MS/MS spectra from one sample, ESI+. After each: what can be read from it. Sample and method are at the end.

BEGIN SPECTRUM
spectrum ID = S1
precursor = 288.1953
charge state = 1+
288.1947[10000] "precursor"
175.0620[4143] "C10H9NO2+•"
186.0548[2852]
286.1800[1981]
188.0699[1829] "C11H10NO2+"
146.0606[586] "C9H8NO+"
202.0853[423] "C12H12NO2+ (loss of C6H14)"
200.0690[397]
104.0492[308] "C7H6N+"
159.0696[293]
230.1183[278] "C14H16NO2+ (loss of C4H10)"
284.3298[260]
189.0732[256]
256.1677[197] "C17H22NO+ (loss of CH4O)"
111.0747[182]
131.0707[174]
105.0692[167] "C8H9+"
216.1056[167]
240.2254[159]
220.8780[145]
133.9248[137]
245.1447[137]
END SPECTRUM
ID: Ion formula C18H26NO2+; adduct and structure open. Estimated probability 1.00. RT 9.9 min.

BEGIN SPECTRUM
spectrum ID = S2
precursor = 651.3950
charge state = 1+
153.1270[10000] "C10H17O+"
171.1373[7905] "C10H19O2+"
135.1161[2964] "C10H15+"
129.0535[2898] "C6H9O3+"
239.0906[2527] "C12H15O5+"
147.0646[2346] "C6H11O4+"
293.1234[2072] "C12H21O8+"
85.0272[1986] "C4H5O2+"
153.0536[1512] "C8H9O3+"
275.1119[1508] "C12H19O7+"
111.0437[1454] "C6H7O2+"
189.1474[1100] "C10H21O3+"
172.1408[1000]
257.1020[967] "C12H17O6+"
83.0471[836]
201.0759[830] "C9H13O5+"
154.1312[754]
111.1163[488] "C8H15+"
157.0500[461] "C7H9O4+"
359.2774[454] "C20H39O5+"
159.0645[453] "C7H11O4+"
101.0593[380]
113.0579[346]
97.0649[345]
193.0831[343]
213.0760[323]
221.0785[323]
95.0468[312]
341.2708[285]
183.0650[239]
117.0543[231]
295.1260[212]
END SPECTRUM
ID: C32H59O13+; most likely C32H58O13 as [M+H]+. No structure assigned. Class: Fatty Acyls. Estimated probability 0.99. RT 6.7 min.
Chance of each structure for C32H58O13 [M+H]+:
Rha-Rha-C10-C10, CCCCCCCC(CC(=O)O)OC(=O)CC(CCCCCCC)OC1OC(C)C(O)C(O)C1OC1OC(C)C(O)C(O)C1O (0.49)
CCCCCCCC(CC(=O)O)OC(=O)CC(CCCCCCC)OC1OC(C)C(O)C(OC2OC(C)C(O)C(O)C2O)C1O (0.08)
not listed (0.43)

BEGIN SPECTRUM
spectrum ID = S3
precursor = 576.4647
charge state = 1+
104.9991[10000] "C3H5O2S+"
345.2085[3313]
531.4051[2617] "C30H59O5S+ (loss of C2H7N)"
85.0996[1561]
273.1884[1240] "C15H29O2S+"
73.0281[1023] "C3H5O2+"
111.1151[952]
574.5465[778]
291.1985[653] "C15H31O3S+"
113.1324[637] "C8H17+"
532.4161[626]
159.0130[566]
123.0101[522] "C3H7O3S+"
573.4352[495]
97.1010[462] "C7H13+"
537.3109[446]
573.5332[435]
199.1493[430] "C12H23S+"
127.1483[408] "C9H19+"
574.4352[403]
241.2185[392]
169.1980[354]
282.2783[321]
107.0145[316]
177.1050[310]
173.1158[283]
133.0880[277]
295.1551[272]
224.0930[267]
194.0839[261]
395.3956[256]
461.3804[256]
299.3044[245]
319.1077[245]
484.1404[239]
255.1761[212]
END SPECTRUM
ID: C32H66NO5S+; most likely C32H62O5S as [M+NH4]+. No structure assigned. Class: Carboxylic acids and derivatives. Estimated probability 0.90. RT 11.2 min.

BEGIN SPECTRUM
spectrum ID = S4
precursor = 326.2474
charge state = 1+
326.2478[10000] "precursor"
172.0750[4104] "C11H10NO+"
159.0673[2700] "C10H9NO+•"
324.2292[2351]
185.0814[903]
198.0912[746] "C13H12NO+"
184.0730[434]
186.2210[408]
182.0929[379]
115.9999[277]
212.1082[253]
214.1226[221] "C14H16NO+"
155.0763[160]
177.1110[160]
166.8621[134]
120.0417[128]
238.1151[128]
284.1968[122]
174.0096[117]
259.0910[117]
134.9105[111]
END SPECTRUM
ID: C22H32NO+; most likely C22H31NO as [M+H]+. No structure assigned. Estimated probability 0.92. RT 7.2 min.
Chance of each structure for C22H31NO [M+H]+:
2-[(E)-tridec-4-enyl]-1H-quinolin-4-one, CCCCCCCCC=CCCCc1cc(=O)c2ccccc2[nH]1 (0.30)
not listed (0.70)

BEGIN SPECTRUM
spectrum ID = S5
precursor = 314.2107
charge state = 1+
159.0668[10000] "C10H9NO+•"
314.2097[9702] "precursor"
172.0746[6055] "C11H10NO+"
158.0592[2225] "C10H8NO+"
160.0717[2209]
175.0614[1545] "C10H9NO2+•"
184.0761[1388] "C12H10NO+"
198.0918[1313] "C13H12NO+"
146.0588[1180] "C9H8NO+"
216.0997[1054] "C13H14NO2+ (loss of C7H14)"
186.0899[1049] "C12H12NO+"
188.0698[844] "C11H10NO2+"
296.2011[824] "C20H26NO+ (loss of H2O)"
162.0532[808] "C9H8NO2+"
212.1060[638] "C14H14NO+"
130.0637[630] "C9H8N+"
200.1064[564] "C13H14NO+"
144.0441[530] "C9H6NO+"
132.0413[519]
210.0884[442]
196.0738[359]
120.0434[354] "C7H6NO+"
69.0681[309]
189.0760[302]
254.1549[293]
116.0487[278] "C8H6N+"
156.0442[278]
213.1082[275]
230.1183[255] "C14H16NO2+ (loss of C6H12)"
202.0859[253] "C12H12NO2+"
161.0753[246]
240.1372[226] "C16H18NO+ (loss of C4H10O)"
145.0516[223]
226.1229[205] "C15H16NO+ (loss of C5H12O)"
END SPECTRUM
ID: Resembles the [M+H]+ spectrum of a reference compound (CCCCCC=CCc1c(C)c(O)c2ccccc2[n+]1[O-], m/z 286.1802); the precursor differs by +C2H4. Formula C20H27NO2, [M+H]+. Treat the relationship as a lead only. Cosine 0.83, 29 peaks. RT 6.4 min.

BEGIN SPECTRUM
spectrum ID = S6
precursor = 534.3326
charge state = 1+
363.1718[10000] "C20H28O4P+"
497.2790[9961]
307.1087[5161] "C16H20O4P+"
251.0470[3557]
498.2834[2637]
419.2344[2559] "C24H36O4P+"
282.2794[2554] "C18H36NO+"
364.1767[2034]
441.2102[1399]
475.2989[1128] "C28H44O4P+ (loss of C2H5NO)"
442.2226[607]
532.4874[591]
420.2387[580]
531.4764[569]
308.1128[472]
489.3095[369]
289.0636[309]
346.7888[304]
367.1763[304]
513.4360[298]
311.1381[293]
125.0006[282]
336.3288[282]
138.9072[255]
531.2852[244]
221.2295[239]
232.7865[239]
327.0815[239]
393.2971[239]
175.0328[222]
267.0955[211]
269.1914[211]
333.8230[206]
532.2651[206]
END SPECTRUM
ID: Ion formula C30H49NO5P+; adduct and structure open. Estimated probability 0.94. RT 9.5 min.

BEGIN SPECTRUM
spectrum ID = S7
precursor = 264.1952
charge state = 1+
137.0464[10000] "C7H7NO2+•"
152.0699[4771] "C8H10NO2+"
120.0431[1992] "C7H6NO+"
138.0487[570]
264.1972[535] "precursor"
176.0630[532]
147.0665[468]
139.0517[272]
108.0838[202]
END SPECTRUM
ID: C16H26NO2+; most likely C16H25NO2 as [M+H]+. No structure assigned. Estimated probability 0.95. RT 7.8 min.
Chance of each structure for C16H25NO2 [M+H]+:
2-ethylhexyl 4-(methylamino)benzoate, CCCCC(CC)COC(=O)c1ccc(NC)cc1 (0.30)
octan-2-yl 4-(methylamino)benzoate, CCCCCCC(C)OC(=O)c1ccc(NC)cc1 (0.08)
not listed (0.62)

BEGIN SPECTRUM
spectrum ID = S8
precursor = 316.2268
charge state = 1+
316.2269[10000] "precursor"
159.0672[7681] "C10H9NO+•"
162.0554[1265] "C9H8NO2+"
186.0900[1207] "C12H12NO+"
172.0744[1149] "C11H10NO+"
144.0430[817] "C9H6NO+"
298.2189[565]
158.0590[501] "C10H8NO+"
173.0825[340]
200.1070[294]
214.1230[214]
161.0948[180]
END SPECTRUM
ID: C20H30NO2+; most likely C20H29NO2 as [M+H]+. No structure assigned. Class: Quinolines and derivatives. Estimated probability 0.98. RT 6.9 min.
Chance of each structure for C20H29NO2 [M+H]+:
CCCCCCCCCCCc1cc(O)c2ccccc2[n+]1[O-] (in silico) (0.13)
not listed (0.87)

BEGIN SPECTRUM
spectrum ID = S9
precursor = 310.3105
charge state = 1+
83.0848[10000] "C6H11+"
97.1000[6948] "C7H13+"
135.1173[5479] "C10H15+"
109.1005[4912] "C8H13+"
81.0688[3752] "C6H9+"
149.1332[3752]
69.0689[3616] "C5H9+"
121.1002[3562] "C9H13+"
93.0689[3374] "C7H9+"
95.0846[3118] "C7H11+"
125.0946[3049] "C8H13O+"
114.0918[2496] "C6H12NO+"
79.0527[2307]
86.0591[2024] "C4H8NO+"
111.1166[1943] "C8H15+"
163.1474[1660] "C12H19+"
268.2999[1593] "C18H38N+ (loss of C2H2O)"
175.0607[1471]
153.1251[1282]
142.1559[1201]
178.1218[1066]
192.1875[1053]
170.1532[1039] "C10H20NO+"
126.0986[972]
293.2815[904] "C20H37O+ (loss of NH3)"
223.1991[837]
144.1375[797] "C8H18NO+"
72.0899[729]
105.0432[702]
202.0451[661]
292.3003[661] "C20H38N+ (loss of H2O)"
209.1895[634] "C14H25O+"
231.0888[594]
180.9340[580]
237.2193[553] "C16H29O+ (loss of C4H11N)"
187.0083[526]
END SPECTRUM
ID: C20H40NO+; most likely C20H39NO as [M+H]+. No structure assigned. Estimated probability 0.84. RT 9.4 min.

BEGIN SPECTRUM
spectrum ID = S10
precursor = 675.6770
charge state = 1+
338.3423[10000] "C22H44NO+"
321.3151[2566] "C22H41O+"
339.3447[2289]
303.3045[1586] "C22H39+"
135.1164[760] "C10H15+"
322.3178[732]
149.1326[699] "C11H17+"
111.1159[629] "C8H15+"
114.0902[608] "C6H12NO+"
97.1003[592] "C7H13+"
109.1002[517] "C8H13+"
128.1064[509] "C7H14NO+"
163.1479[504] "C12H19+"
125.1317[464] "C9H17+"
184.1693[449] "C11H22NO+"
123.1154[412] "C9H15+"
142.1221[410] "C8H16NO+"
83.0842[404] "C6H11+"
121.1001[402] "C9H13+"
100.0750[379]
156.1380[367]
226.2164[344]
212.2011[327]
95.0842[318]
170.1530[303]
139.1112[301]
304.3074[293]
254.2486[288]
198.1849[277]
282.2779[264]
340.3486[262]
268.2632[257]
177.1625[244]
240.2311[242]
153.1267[238]
151.1481[229]
END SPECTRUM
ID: Ion formula C44H87N2O2+; adduct and structure open. Class: Fatty Acyls. Estimated probability 0.99. RT 10.3 min.

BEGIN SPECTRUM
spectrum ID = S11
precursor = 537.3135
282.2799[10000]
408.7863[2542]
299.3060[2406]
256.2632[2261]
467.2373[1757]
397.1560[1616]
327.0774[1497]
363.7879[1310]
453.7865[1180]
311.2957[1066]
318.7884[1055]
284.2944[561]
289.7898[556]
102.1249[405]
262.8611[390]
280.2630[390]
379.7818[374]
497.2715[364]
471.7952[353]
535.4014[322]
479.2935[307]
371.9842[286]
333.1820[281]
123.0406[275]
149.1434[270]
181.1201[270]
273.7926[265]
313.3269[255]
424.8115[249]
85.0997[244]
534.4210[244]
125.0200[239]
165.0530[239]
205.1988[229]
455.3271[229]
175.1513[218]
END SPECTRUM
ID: Unassigned. RT 10.7 min.

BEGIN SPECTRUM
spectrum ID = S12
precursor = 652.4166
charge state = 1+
511.3992[10000] "C30H55O6+"
512.4020[3672]
199.1343[3098] "C14H17N+•"
153.1266[1586] "C10H17O+"
282.2791[1538] "C18H36NO+"
135.1165[1100] "C10H15+"
255.1557[1025]
163.1099[972] "C11H15O+"
273.1679[762] "C14H25O5+"
105.0691[614] "C8H9+"
184.0713[573] "C5H15NO4P+"
313.2776[526]
97.0664[493]
109.1001[493] "C8H13+"
536.4341[466]
379.2363[418]
496.1141[385]
83.0860[378]
173.0123[364]
219.1703[364]
649.4610[351]
180.9189[324]
371.2471[324]
409.3134[324]
226.1097[317]
420.3136[290]
436.7633[290]
543.2242[290]
297.7783[283]
361.2335[283]
411.2807[277]
453.1862[277]
464.0247[277]
147.0360[270]
326.9246[270]
211.1866[256]
END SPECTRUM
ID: Ion formula C32H63NO10P+; adduct and structure open. Estimated probability 0.98. RT 7.6 min.

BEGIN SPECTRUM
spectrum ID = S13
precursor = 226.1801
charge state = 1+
95.0841[10000] "C7H11+"
131.0851[7104] "C10H11+ (loss of C3H13NO2)"
91.0524[6699]
79.0529[6460] "C6H7+"
81.0692[6450] "C6H9+"
105.0689[6157] "C8H9+"
93.0686[6021] "C7H9+"
107.0845[4011] "C8H11+"
117.0673[3938]
67.0539[3000] "C5H7+"
145.1015[2876] "C11H13+ (loss of C2H11NO2)"
121.0989[2291]
119.0851[2281] "C9H11+"
77.0376[2240] "C6H5+"
111.0797[2240] "C7H11O+"
173.1292[1687]
83.0858[1229] "C6H11+"
109.0998[1146] "C8H13+"
135.1145[1125]
115.0532[886] "C9H7+"
103.0513[854]
147.1110[854]
98.0937[802]
129.0695[802]
149.1296[792]
123.0762[760]
114.0903[729] "C6H12NO+"
148.1200[709]
123.1192[646]
132.0877[615]
85.0633[583]
57.0341[531] "C3H5O+"
152.0466[521]
163.1474[521] "C12H19+ (loss of CH5NO2)"
166.1572[521] "C11H20N+ (loss of C2H4O2)"
97.0999[500] "C7H13+"
END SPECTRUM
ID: Ion formula C13H24NO2+; adduct and structure open. Estimated probability 0.99. RT 9.0 min.

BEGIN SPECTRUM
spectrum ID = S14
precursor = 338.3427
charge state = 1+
135.1161[10000] "C10H15+"
97.1002[9170] "C7H13+"
83.0843[8115] "C6H11+"
121.1004[6865] "C9H13+"
107.0850[6387] "C8H11+"
114.0903[6055] "C6H12NO+"
100.0750[5771] "C5H10NO+"
69.0684[5757] "C5H9+"
95.0842[5645] "C7H11+"
125.0954[5537] "C8H13O+"
81.0691[5195] "C6H9+"
93.0692[5176] "C7H9+"
338.3426[5039] "precursor"
149.1320[4741] "C11H17+"
111.0795[4697] "C7H11O+"
109.1000[4434] "C8H13+"
128.1059[3215] "C7H14NO+"
163.1477[3137] "C12H19+"
296.3297[2947] "C20H42N+ (loss of C2H2O)"
153.1277[2930] "C10H17O+"
85.1003[2568] "C6H13+"
139.1111[2510] "C9H15O+"
321.3145[2461] "C22H41O+ (loss of NH3)"
303.3048[2266] "C22H39+ (loss of H2O + NH3)"
79.0528[2067] "C6H7+"
142.1222[2030] "C8H16NO+"
123.1157[1985] "C9H15+"
71.0847[1755] "C5H11+"
177.1638[1674] "C13H21+"
191.1791[1501]
156.1386[1320] "C9H18NO+"
167.1408[1313]
170.1534[1221] "C10H20NO+"
184.1695[1198] "C11H22NO+"
219.2095[1171]
198.1834[1136] "C12H24NO+"
END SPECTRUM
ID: Ion formula C22H44NO+; adduct and structure open. Estimated probability 1.00. RT 10.2 min.

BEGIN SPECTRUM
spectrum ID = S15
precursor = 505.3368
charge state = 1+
153.1270[10000] "C10H17O+"
171.1366[5444] "C10H19O2+"
135.1162[3679] "C10H15+"
189.1486[659] "C10H21O3+"
111.1155[450] "C8H15+"
95.0847[435] "C7H11+"
97.0632[422]
107.0844[260] "C8H11+"
359.2799[234] "C20H39O5+"
93.0685[215] "C7H9+"
END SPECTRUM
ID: Neutral formula C26H48O9 ([M+H]+); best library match Rha-C10-C10, SMILES CCCCCCCC(CC(=O)O)OC(=O)CC(CCCCCCC)OC1OC(C)C(O)C(O)C1O. A positional isomer or stereoisomer could give the same spectrum. RT 7.3 min.

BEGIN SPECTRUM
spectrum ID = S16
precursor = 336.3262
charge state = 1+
95.0846[10000] "C7H11+"
81.0681[6992]
83.0839[5645]
97.1001[5620] "C7H13+"
109.1002[5146] "C8H13+"
69.0682[5137]
147.1162[3555] "C11H15+"
135.1157[3201] "C10H15+"
107.0855[3145] "C8H11+"
93.0691[2754] "C7H9+"
121.1000[2627] "C9H13+"
123.1159[2510] "C9H15+"
161.1347[2000]
175.1473[1772] "C13H19+"
105.0701[1746] "C8H9+"
133.1004[1682] "C10H13+"
137.1327[1582] "C10H17+"
111.1138[1455]
149.1338[1437]
219.2124[1300]
86.0594[1200] "C4H8NO+"
301.2854[1136]
163.1466[1127] "C12H19+"
151.1128[1091]
100.0736[827]
142.1227[791] "C8H16NO+"
212.2320[773]
319.2928[773]
126.0998[745]
79.0535[709] "C6H7+"
224.2106[646]
275.2732[627] "C20H35+ (loss of C2H7NO)"
139.1109[609] "C9H15O+"
71.0849[600] "C5H11+"
98.0955[491] "C6H12N+"
205.1944[446] "C15H25+"
END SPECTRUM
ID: C22H42NO+; most likely C22H41NO as [M+H]+. No structure assigned. Estimated probability 0.92. RT 9.6 min.

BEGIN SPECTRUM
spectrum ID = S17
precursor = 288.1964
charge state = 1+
159.0677[10000] "C10H9NO+•"
288.1958[6230] "precursor"
186.0909[2529] "C12H12NO+"
172.0756[2169] "C11H10NO+"
162.0541[1333] "C9H8NO2+"
158.0592[1121] "C10H8NO+"
160.0712[1040]
144.0436[1010] "C9H6NO+"
200.1060[401] "C13H14NO+ (loss of C5H12O)"
175.0616[363]
214.1219[326] "C14H16NO+ (loss of C4H10O)"
130.0638[303] "C9H8N+"
270.1847[203] "C18H24NO+ (loss of H2O)"
END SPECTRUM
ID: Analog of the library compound (CCCCCCCCCc1c(C)c(O)c2ccccc2[n+]1[O-]); mass difference -14.0157, -CH2. Ion C18H26NO2+, neutral C18H25NO2. Probably one CH2 fewer (demethylated form or lower homolog); the site is not known. The link is tentative. RT 6.1 min.

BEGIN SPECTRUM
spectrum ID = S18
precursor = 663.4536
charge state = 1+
495.2661[10000] "C30H40O4P+"
551.3275[6782] "C34H48O4P+"
607.3902[3896] "C38H56O4P+ (loss of C4H8)"
439.2025[3628] "C26H32O4P+"
496.2693[3108]
552.3309[2676]
663.4523[1521] "precursor"
383.1417[660] "C22H24O4P+"
497.2700[485]
609.3962[407]
END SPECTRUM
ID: Tris(2,4-di-tert-butylphenyl)phosphate, C42H63O4P, [M+H]+, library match (level 2). SMILES CC(C)(C)c1ccc(OP(=O)(Oc2ccc(C(C)(C)C)cc2C(C)(C)C)Oc2ccc(C(C)(C)C)cc2C(C)(C)C)c(C(C)(C)C)c1. RT 11.0 min.

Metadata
Source: Pseudomonas aeruginosa
Acquired on: impact
Study design: Pseudomonas aeruginosa PAO1 was grown statically for 72 h in synthetic cystic fibrosis sputum medium (SCFM1) with or without 0.5% porcine gastric mucin. The study asks how mucin changes secondary metabolite production, including siderophores. Uninoculated medium controls and standard mixes were also run.
Time: 72 h
Strain: PAO1
Medium: SCFM1
Dataset: Porcine Gastric Mucin Impacts Pseudomonas aeruginosa Chemotype
Tags: mucin, porcine gastric mucin, artificial sputum medium, ASM
Accession: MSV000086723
